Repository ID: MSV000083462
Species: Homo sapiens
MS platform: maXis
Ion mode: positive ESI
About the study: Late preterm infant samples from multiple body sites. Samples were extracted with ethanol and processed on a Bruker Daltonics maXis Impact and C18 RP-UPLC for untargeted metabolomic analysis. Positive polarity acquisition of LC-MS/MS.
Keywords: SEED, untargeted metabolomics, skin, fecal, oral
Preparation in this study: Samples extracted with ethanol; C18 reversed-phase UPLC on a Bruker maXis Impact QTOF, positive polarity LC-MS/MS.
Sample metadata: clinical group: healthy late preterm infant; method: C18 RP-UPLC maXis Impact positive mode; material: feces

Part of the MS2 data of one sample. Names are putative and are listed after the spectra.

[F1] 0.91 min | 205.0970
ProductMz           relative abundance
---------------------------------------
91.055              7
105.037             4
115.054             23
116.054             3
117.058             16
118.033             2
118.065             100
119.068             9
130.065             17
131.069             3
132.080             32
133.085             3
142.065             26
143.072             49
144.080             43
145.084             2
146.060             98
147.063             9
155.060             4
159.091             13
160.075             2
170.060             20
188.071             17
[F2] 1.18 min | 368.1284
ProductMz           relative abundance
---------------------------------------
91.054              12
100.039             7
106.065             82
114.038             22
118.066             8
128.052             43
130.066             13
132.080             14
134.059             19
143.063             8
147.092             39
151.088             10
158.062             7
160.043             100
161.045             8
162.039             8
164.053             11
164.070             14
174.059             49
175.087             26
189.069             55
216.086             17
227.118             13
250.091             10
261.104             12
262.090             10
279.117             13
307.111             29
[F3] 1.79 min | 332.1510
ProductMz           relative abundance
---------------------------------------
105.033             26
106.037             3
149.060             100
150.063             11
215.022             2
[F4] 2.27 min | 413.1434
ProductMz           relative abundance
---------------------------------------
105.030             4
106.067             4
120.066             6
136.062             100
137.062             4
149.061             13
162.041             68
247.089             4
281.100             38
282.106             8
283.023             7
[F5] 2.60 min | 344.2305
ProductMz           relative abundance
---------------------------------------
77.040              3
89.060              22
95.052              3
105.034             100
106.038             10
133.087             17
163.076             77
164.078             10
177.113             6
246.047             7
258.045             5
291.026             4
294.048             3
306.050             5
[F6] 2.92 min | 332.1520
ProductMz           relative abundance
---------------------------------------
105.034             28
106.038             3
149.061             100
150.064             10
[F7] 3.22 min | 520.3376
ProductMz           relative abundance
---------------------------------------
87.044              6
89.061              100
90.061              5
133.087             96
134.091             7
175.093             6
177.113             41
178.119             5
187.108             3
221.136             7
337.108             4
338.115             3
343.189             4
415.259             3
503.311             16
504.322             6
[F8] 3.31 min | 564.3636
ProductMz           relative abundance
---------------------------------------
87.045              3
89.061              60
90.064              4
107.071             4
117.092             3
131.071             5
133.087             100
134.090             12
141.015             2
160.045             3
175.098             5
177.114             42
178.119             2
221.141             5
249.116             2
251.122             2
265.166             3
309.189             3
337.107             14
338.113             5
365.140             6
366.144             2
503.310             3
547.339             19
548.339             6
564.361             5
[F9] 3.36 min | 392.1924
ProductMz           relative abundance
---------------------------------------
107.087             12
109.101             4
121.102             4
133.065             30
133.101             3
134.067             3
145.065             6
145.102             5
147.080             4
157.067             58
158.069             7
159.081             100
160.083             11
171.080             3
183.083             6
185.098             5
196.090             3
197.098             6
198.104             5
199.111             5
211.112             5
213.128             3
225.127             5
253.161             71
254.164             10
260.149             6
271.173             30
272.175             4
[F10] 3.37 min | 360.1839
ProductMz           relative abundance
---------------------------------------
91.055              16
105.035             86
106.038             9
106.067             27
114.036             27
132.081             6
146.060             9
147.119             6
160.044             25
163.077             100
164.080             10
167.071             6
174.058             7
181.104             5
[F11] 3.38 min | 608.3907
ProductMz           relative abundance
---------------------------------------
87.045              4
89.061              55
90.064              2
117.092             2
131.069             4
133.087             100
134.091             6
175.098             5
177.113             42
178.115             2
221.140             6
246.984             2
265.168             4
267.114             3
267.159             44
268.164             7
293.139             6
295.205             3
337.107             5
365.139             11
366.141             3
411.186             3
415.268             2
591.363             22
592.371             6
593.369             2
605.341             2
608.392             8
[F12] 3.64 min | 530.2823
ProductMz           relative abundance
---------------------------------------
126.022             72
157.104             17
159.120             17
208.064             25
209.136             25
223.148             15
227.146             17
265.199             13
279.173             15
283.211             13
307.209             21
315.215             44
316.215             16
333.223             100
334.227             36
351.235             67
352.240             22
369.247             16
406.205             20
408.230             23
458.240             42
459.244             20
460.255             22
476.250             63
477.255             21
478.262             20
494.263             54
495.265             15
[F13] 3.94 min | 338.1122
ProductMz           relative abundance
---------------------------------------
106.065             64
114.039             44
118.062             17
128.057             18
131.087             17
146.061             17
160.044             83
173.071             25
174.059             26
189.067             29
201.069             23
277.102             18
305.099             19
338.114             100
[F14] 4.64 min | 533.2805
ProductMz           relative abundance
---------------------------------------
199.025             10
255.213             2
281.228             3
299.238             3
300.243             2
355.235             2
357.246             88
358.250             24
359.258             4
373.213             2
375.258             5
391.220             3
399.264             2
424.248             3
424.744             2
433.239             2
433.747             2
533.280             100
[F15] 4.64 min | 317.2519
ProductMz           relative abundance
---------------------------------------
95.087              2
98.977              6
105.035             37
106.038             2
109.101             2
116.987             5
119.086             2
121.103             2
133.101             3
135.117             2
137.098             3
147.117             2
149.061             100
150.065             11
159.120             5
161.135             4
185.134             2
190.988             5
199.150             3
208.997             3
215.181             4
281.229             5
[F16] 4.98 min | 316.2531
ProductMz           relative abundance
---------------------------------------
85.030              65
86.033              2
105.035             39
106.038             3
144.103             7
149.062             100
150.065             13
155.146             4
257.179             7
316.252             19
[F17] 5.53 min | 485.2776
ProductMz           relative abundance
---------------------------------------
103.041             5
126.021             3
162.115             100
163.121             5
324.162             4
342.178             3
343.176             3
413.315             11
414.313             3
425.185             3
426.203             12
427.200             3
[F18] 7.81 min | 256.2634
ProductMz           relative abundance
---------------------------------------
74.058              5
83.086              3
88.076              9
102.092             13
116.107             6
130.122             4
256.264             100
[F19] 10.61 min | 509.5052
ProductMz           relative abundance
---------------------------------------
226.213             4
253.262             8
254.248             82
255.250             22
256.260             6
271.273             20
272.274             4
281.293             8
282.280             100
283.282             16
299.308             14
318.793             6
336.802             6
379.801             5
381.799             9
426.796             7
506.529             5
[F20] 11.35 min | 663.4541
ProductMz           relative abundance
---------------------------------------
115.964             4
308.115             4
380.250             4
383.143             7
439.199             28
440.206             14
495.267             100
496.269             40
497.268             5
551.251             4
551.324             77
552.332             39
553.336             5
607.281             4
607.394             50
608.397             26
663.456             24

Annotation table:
F1 (205.0970): C11H12N2O2, seen as [M+H]+. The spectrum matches Tryptophan, c1(CC(N)C(=O)O)c[nH]c2ccccc12 (MSI level 2).
F2 (368.1284): Likely formula C16H21N3O5S ([M+H]+, ion C16H22N3O5S+). Confidence 0.95.
Possible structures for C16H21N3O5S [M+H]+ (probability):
  CC1(C)SC(C(NC(=O)C(N)c2ccccc2)C(=O)O)NC1C(=O)O (48%)
  not listed (52%)
F3 (332.1510): Best structure, with high confidence: Diethylene glycol dibenzoate, O=C(OCCOCCOC(=O)c1ccccc1)c1ccccc1 (C18H18O5, [M+NH4]+).
Possible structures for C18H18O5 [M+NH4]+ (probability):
  Diethylene glycol dibenzoate, O=C(OCCOCCOC(=O)c1ccccc1)c1ccccc1 (97%)
  not listed (3%)
F4 (413.1434): Level 3: C15H20N6O8 | [M+H]+ | N6-Threonylcarbamoyladenosine or isomer | CC(O)C(NC(=O)Nc1ncnc2c1ncn2C1OC(CO)C(O)C1O)C(=O)O
F5 (344.2305): Best structure, with high confidence: heptaethylene glycol, OCCOCCOCCOCCOCCOCCOCCO (C14H30O8, [M+NH4]+). Confidence 0.94.
Possible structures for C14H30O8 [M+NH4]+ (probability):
  heptaethylene glycol, OCCOCCOCCOCCOCCOCCOCCO (94%)
  not listed (6%)
F6 (332.1520): Best structure, with high confidence: Diethylene glycol dibenzoate, O=C(OCCOCCOC(=O)c1ccccc1)c1ccccc1 (C18H18O5, [M+NH4]+). Likely class: Benzene and substituted derivatives.
Possible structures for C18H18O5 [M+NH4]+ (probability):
  Diethylene glycol dibenzoate, O=C(OCCOCCOC(=O)c1ccccc1)c1ccccc1 (97%)
  not listed (3%)
F7 (520.3376): undecaethylene glycol, C22H46O12, [M+NH4]+, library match (level 2). SMILES OCCOCCOCCOCCOCCOCCOCCOCCOCCOCCOCCO
F8 (564.3636): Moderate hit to dodecaethylene glycol, C(COCCOCCOCCOCCOCCOCCOCCOCCOCCOCCO)OCCO; C24H50O13 as [M+NH4]+. The formula is firmer than the structure.
F9 (392.1924): Ion formula C21H30NO4S+; adduct and structure open. Likely class: Steroids and steroid derivatives.
F10 (360.1839): Ion formula C20H26NO5+; adduct and structure open. Likely class: Benzene and substituted derivatives.
F11 (608.3907): Formula C26H54O14, ion [M+NH4]+. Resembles HO-PEG13-OH (C(COCCOCCOCCOCCOCCOCCOCCOCCOCCOCCO)OCCOCCO) but not peak for peak; possibly an isomer.
F12 (530.2823): Likely formula C26H43NO8S ([M+H]+, ion C26H44NO8S+). Confidence 0.93.
Possible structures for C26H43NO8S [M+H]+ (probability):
  CC(CCC(=O)NCCS(=O)(=O)O)C1CCC2C3C(O)C(O)C4CC(=O)CCC4(C)C3CC(O)C12C (13%)
  not listed (87%)
F13 (338.1122): No confident match or formula.
F14 (533.2805): Unassigned.
F15 (317.2519): Ion formula C21H33O2+; adduct and structure open. Confidence 0.97.
F16 (316.2531): Ion formula C17H34NO4+; adduct and structure open. Confidence 1.00.
F17 (485.2776): No annotation.
F18 (256.2634): C16H33NO, [M+H]+: Palmitamide or an isomer (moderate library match). CCCCCCCCCCCCCCCC(N)=O Chain, branch and double-bond positions are not determined.
F19 (509.5052): Likely formula C32H64N2O2 ([M+H]+, ion C32H65N2O2+).
Possible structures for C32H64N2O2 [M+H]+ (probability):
  N-[2-(tetradecanoylamino)ethyl]hexadecanamide, CCCCCCCCCCCCCCCC(=O)NCCNC(=O)CCCCCCCCCCCCC (50%)
  not listed (50%)
F20 (663.4541): Level 2: Tris(2,4-di-tert-butylphenyl)phosphate | C42H63O4P | [M+H]+ | CC(C)(C)c1ccc(OP(=O)(Oc2ccc(C(C)(C)C)cc2C(C)(C)C)Oc2ccc(C(C)(C)C)cc2C(C)(C)C)c(C(C)(C)C)c1
